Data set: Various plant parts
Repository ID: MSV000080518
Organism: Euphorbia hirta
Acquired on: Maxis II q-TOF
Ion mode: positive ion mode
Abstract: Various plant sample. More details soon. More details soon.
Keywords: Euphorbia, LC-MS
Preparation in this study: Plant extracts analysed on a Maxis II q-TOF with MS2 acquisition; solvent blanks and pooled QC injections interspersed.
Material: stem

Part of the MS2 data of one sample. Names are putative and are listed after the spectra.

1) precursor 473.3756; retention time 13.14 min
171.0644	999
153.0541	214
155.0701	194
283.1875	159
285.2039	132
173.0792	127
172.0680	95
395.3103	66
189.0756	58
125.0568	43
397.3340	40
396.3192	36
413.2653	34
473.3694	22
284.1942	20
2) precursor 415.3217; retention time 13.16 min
203.1788	999	C15H23+
135.1167	697
221.1896	523	C15H25O+
119.0847	400	C9H11+
149.1313	375
147.1158	369	C11H15+
133.1008	368	C10H13+
195.1369	344	C12H19O2+
397.3112	328
109.1002	280	C8H13+
107.0853	199	C8H11+
95.0850	194	C7H11+
204.1815	182
415.3175	180	C27H43O3+ (precursor)
123.1164	171
105.0694	159	C8H9+
81.0700	157	C6H9+
121.1011	155
127.1102	153
153.1265	150	C10H17O+
161.1329	149
177.1273	142	C12H17O+
369.3139	110	C26H41O+
93.0702	104	C7H9+
175.1484	97	C13H19+
398.3118	80
222.1919	70
150.1357	66
163.1484	63	C12H19+
177.1622	60	C13H21+
107.0481	59	C7H7O+
379.2981	59	C27H39O+
196.1400	56
275.1990	53	C18H27O2+
134.1040	50
193.1575	49	C13H21O+
3) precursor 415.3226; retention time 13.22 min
203.1789	999	C15H23+
135.1163	734
221.1895	539	C15H25O+
195.1376	497	C12H19O2+
397.3089	460	C27H41O2+
133.1004	423	C10H13+
149.1312	423
119.0850	302	C9H11+
177.1271	288	C12H17O+
109.1005	250	C8H13+
147.1165	246	C11H15+
107.0850	235	C8H11+
95.0855	206	C7H11+
204.1816	201
161.1318	175	C12H17+
415.3194	174	C27H43O3+ (precursor)
81.0698	173	C6H9+
127.1108	146	C8H15O+
121.1004	138
398.3149	138
123.1162	136
369.3116	115
105.0687	114	C8H9+
153.1270	100	C10H17O+
222.1904	87
93.0694	81	C7H9+
163.1469	78	C12H19+
150.1334	72
175.1464	68
379.2970	66	C27H39O+
196.1427	62
370.3137	57
136.1186	56
83.0852	54	C6H11+
207.1364	54	C13H19O2+
177.1673	52
4) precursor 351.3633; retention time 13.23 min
351.3599	999	C24H47O+ (precursor)
111.1164	538	C8H15+
95.0852	517	C7H11+
109.1011	468	C8H13+
97.1011	435	C7H13+
83.0848	396	C6H11+
81.0709	331
123.1165	331
137.1306	180
151.1486	172
165.1621	110
333.3507	108	C24H45+
223.2445	86
139.1476	84	C10H19+
125.1319	67	C9H17+
71.0525	66
181.1907	65
85.0994	61
71.0870	59
207.2069	57
96.0872	47
167.1835	45
211.2078	40
277.2839	38
124.1213	37
334.3548	35
82.0769	33
103.0426	32
155.1785	32	C11H23+
225.1343	32
88.8832	31
97.0679	31
227.2061	31
110.1053	30
199.0785	30
152.0985	30
5) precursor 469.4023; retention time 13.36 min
228.1224	999	C11H18NO4+
210.1125	970	C11H16NO3+
322.2370	199
340.2479	182	C19H34NO4+
452.3732	163	C27H50NO4+
211.1163	133
229.1271	126
113.1327	83	C8H17+
413.2657	78
182.1182	64
453.3741	61
200.1267	53	C10H18NO3+
164.1079	49
323.2414	44
341.2483	43
71.0858	37
136.1117	33
150.0914	23
155.1058	23
6) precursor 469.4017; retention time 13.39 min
228.1228	999	C11H18NO4+
210.1121	865	C11H16NO3+
322.2383	240
340.2462	210	C19H34NO4+
452.3725	184	C27H50NO4+
229.1254	152
211.1150	124
113.1329	62	C8H17+
341.2498	55
413.2681	52
453.3780	51
182.1160	49	C10H16NO2+
136.1113	45	C9H14N+
323.2393	45
200.1283	29
164.1059	23
71.0867	21
7) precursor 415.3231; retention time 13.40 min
203.1792	999	C15H23+
397.3091	763	C27H41O2+
135.1163	491
221.1897	418	C15H25O+
415.3186	350	C27H43O3+ (precursor)
413.2656	325
133.1003	300	C10H13+
149.1323	255
398.3121	223
147.1162	216	C11H15+
177.1260	210	C12H17O+
119.0852	203	C9H11+
107.0849	189	C8H11+
161.1316	187	C12H17+
369.3140	181	C26H41O+
109.1009	172	C8H13+
195.1370	162	C12H19O2+
153.1268	153	C10H17O+
204.1820	140
123.1162	135
379.2988	133	C27H39O+
81.0702	130	C6H9+
95.0857	119	C7H11+
127.1103	110	C8H15O+
121.1008	105
175.1476	93	C13H19+
207.1383	84	C13H19O2+
177.1638	84	C13H21+
163.1474	83	C12H19+
105.0694	82	C8H9+
275.2010	77	C18H27O2+
229.1947	75	C17H25+
222.1934	72
93.0688	67	C7H9+
257.1888	66	C18H25O+
193.1573	65	C13H21O+
8) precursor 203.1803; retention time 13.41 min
203.1788	999	C15H23+ (precursor)
147.1164	303	C11H15+
133.1012	198	C10H13+
119.0854	134	C9H11+
161.1318	119	C12H17+
109.1003	96	C8H13+
107.0853	92	C8H11+
95.0835	73
105.0699	59	C8H9+
121.1027	58
93.0697	37	C7H9+
123.1175	34
175.1480	33	C13H19+
135.1158	33
148.1200	27
134.1046	18
162.1388	17
96.0881	15
111.1137	15
81.0693	15	C6H9+
108.0876	12
83.0854	10
110.1040	9
122.1001	7
135.0057	7
124.1164	7
9) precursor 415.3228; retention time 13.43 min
203.1788	999	C15H23+
397.3093	656	C27H41O2+
221.1887	430	C15H25O+
135.1168	410
413.2661	402
415.3184	339	C27H43O3+ (precursor)
149.1333	250
147.1162	211	C11H15+
133.1006	196	C10H13+
119.0847	190	C9H11+
177.1265	187	C12H17O+
398.3157	187	C27H42O2+•
161.1324	175	C12H17+
107.0858	172	C8H11+
109.1007	166	C8H13+
195.1374	165	C12H19O2+
153.1263	156	C10H17O+
369.3137	149	C26H41O+
204.1824	144
123.1160	140
95.0872	125
175.1480	121	C13H19+
121.1010	112
379.3001	109	C27H39O+
163.1485	97
93.0693	90	C7H9+
127.1116	88	C8H15O+
275.2008	87	C18H27O2+
207.1369	86	C13H19O2+
81.0720	81
193.1581	78	C13H21O+
177.1641	78	C13H21+
257.1915	62
107.0489	61	C7H7O+
195.1737	60	C13H23O+
229.1906	57
10) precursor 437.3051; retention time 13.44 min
437.3018	999	C27H42NaO3+ (precursor)
243.1712	416	C15H24NaO+
203.1070	103	C13H15O2+
217.1191	95	C12H18NaO2+
244.1751	87
393.3086	33
218.1251	16
394.3112	12
245.1791	11
204.1160	10
235.1308	8
11) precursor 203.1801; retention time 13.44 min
203.1794	999	C15H23+ (precursor)
147.1157	264	C11H15+
133.1010	170	C10H13+
109.1022	99
119.0844	94	C9H11+
107.0842	71	C8H11+
161.1303	61
105.0695	57	C8H9+
95.0854	53	C7H11+
135.1164	41
175.1477	40	C13H19+
121.0996	33
148.1213	24
123.1153	22
108.9402	13
118.0729	12
159.1357	12
135.9905	12
91.0515	11
96.0891	11
112.0810	10
110.1010	10
130.0209	10
106.0711	10
134.1008	10
87.8646	9
131.0885	9
93.0694	9
179.9978	8
162.1338	8
142.9484	8
160.1177	7
179.0043	7
159.1181	7
164.1066	7
117.1028	7
12) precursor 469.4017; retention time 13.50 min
228.1222	999	C11H18NO4+
210.1121	943	C11H16NO3+
340.2481	207	C19H34NO4+
452.3718	205	C27H50NO4+
322.2369	194
229.1260	146
211.1155	121
208.0960	108	C11H14NO3+
113.1318	94	C8H17+
182.1172	71	C10H16NO2+
453.3712	60
226.1054	56	C11H16NO4+
164.1068	52	C10H14NO+
136.1121	40	C9H14N+
323.2367	33
192.1006	28
469.3987	27	C27H53N2O4+ (precursor)
150.0917	22
320.2203	22
200.1280	21
13) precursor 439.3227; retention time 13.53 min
205.1227	999	C13H17O2+
203.1057	979	C13H15O2+
219.1373	907	C14H19O2+
221.1161	812	C13H17O3+
203.1790	562	C15H23+
165.0898	544	C10H13O2+
81.0707	275
421.3091	269	C29H41O2+
95.0859	235	C7H11+
437.2982	218
137.1317	217	C10H17+
177.1630	216	C13H21+
147.1158	216	C11H15+
109.0994	195
191.1063	179	C12H15O2+
206.1229	173
163.1445	168
97.0642	159	C6H9O+
222.1192	155
220.1411	144
243.1732	143	C17H23O+
133.1001	141	C10H13+
221.1877	140
161.1312	139	C12H17+
177.0907	134	C11H13O2+
204.1095	133
123.1149	131
437.3406	125
121.0992	124
204.1851	81
166.0948	81
149.1307	80
119.0820	80
107.0831	79
105.0694	78	C8H9+
201.1603	70
14) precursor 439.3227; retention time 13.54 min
205.1212	999	C13H17O2+
219.1381	928	C14H19O2+
221.1161	800	C13H17O3+
203.1796	508	C15H23+
165.0887	361
421.3071	328	C29H41O2+
81.0699	302	C6H9+
95.0857	233	C7H11+
203.1070	222	C13H15O2+
137.1310	221	C10H17+
97.0646	213	C6H9O+
191.1052	187	C12H15O2+
147.1154	182	C11H15+
161.1302	153
177.1602	148
121.1004	138
163.1467	136	C12H19+
123.1167	129
220.1420	127
109.0996	119
222.1206	108
439.3178	104	C29H43O3+ (precursor)
422.3149	95
206.1247	84
175.1489	79
177.0917	78
221.1865	78
133.1014	77	C10H13+
285.1812	74
437.3345	74
135.1156	68
204.1833	67
105.0695	67	C8H9+
149.0997	61
437.2979	60
243.1680	55
15) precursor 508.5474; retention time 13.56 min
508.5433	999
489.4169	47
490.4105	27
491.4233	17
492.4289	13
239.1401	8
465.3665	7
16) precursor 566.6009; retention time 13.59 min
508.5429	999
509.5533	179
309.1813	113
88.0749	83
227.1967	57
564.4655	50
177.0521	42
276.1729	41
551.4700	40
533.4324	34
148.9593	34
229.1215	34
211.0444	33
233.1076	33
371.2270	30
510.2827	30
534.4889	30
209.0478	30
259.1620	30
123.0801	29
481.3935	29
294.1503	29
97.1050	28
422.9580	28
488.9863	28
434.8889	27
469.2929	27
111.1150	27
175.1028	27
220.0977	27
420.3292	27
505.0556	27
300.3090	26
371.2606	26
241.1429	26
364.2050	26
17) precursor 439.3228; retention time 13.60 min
221.1168	999	C13H17O3+
205.1194	982
203.1780	717	C15H23+
219.1368	690	C14H19O2+
165.0897	581	C10H13O2+
421.3086	511	C29H41O2+
109.1013	478	C8H13+
95.0866	353
81.0701	333	C6H9+
137.1327	320	C10H17+
203.1080	298
97.0651	272	C6H9O+
123.1146	194
147.1174	187
220.1404	179
161.1319	172	C12H17+
163.1465	168
229.1245	167
121.1000	157
191.1090	157
222.1175	154
166.0948	145
149.1313	144
135.1152	140
206.1254	133
437.3056	132
271.1703	125
204.1805	122
422.3167	116	C29H42O2+•
107.0833	112
177.1620	112
439.3217	109	C29H43O3+ (precursor)
133.1028	105
207.1016	103	C12H15O3+
165.1262	97	C11H17O+
221.1895	97	C15H25O+
18) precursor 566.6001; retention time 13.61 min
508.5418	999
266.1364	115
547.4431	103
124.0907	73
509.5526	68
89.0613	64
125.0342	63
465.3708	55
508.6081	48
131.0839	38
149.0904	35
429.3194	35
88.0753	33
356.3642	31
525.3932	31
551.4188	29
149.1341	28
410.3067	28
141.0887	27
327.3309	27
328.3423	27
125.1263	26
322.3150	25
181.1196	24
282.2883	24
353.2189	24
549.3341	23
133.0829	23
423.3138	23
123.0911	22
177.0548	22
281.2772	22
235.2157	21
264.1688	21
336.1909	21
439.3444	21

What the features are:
1 (473.3756): Unknown.
2 (415.3217): Ion formula C27H43O3+; adduct and structure open. Estimated probability 0.99.
3 (415.3226): Ion formula C27H43O3+; adduct and structure open.
4 (351.3633): Ion formula C24H47O+; adduct and structure open.
5 (469.4023): Ion formula probably C27H53N2O4+.
6 (469.4017): Ion formula probably C27H53N2O4+.
7 (415.3231): Ion formula C27H43O3+; adduct and structure open.
8 (203.1803): Ion formula C15H23+; adduct and structure open. Estimated probability 1.00.
9 (415.3228): Ion formula C27H43O3+; adduct and structure open.
10 (437.3051): Ion formula C27H42NaO3+; adduct and structure open. Another ion of the same compound would help confirm this. Estimated probability 0.95.
11 (203.1801): Ion formula C15H23+; adduct and structure open.
12 (469.4017): Ion formula probably C27H53N2O4+. Estimated probability 0.75.
13 (439.3227): Ion formula C29H43O3+; adduct and structure open. Class: Prenol lipids.
14 (439.3227): Ion formula C29H43O3+; adduct and structure open. Class: Prenol lipids.
15 (508.5474): No annotation.
16 (566.6009): Not annotated.
17 (439.3228): Ion formula C29H43O3+; adduct and structure open. Class: Prenol lipids. Estimated probability 0.99.
18 (566.6001): Unassigned.
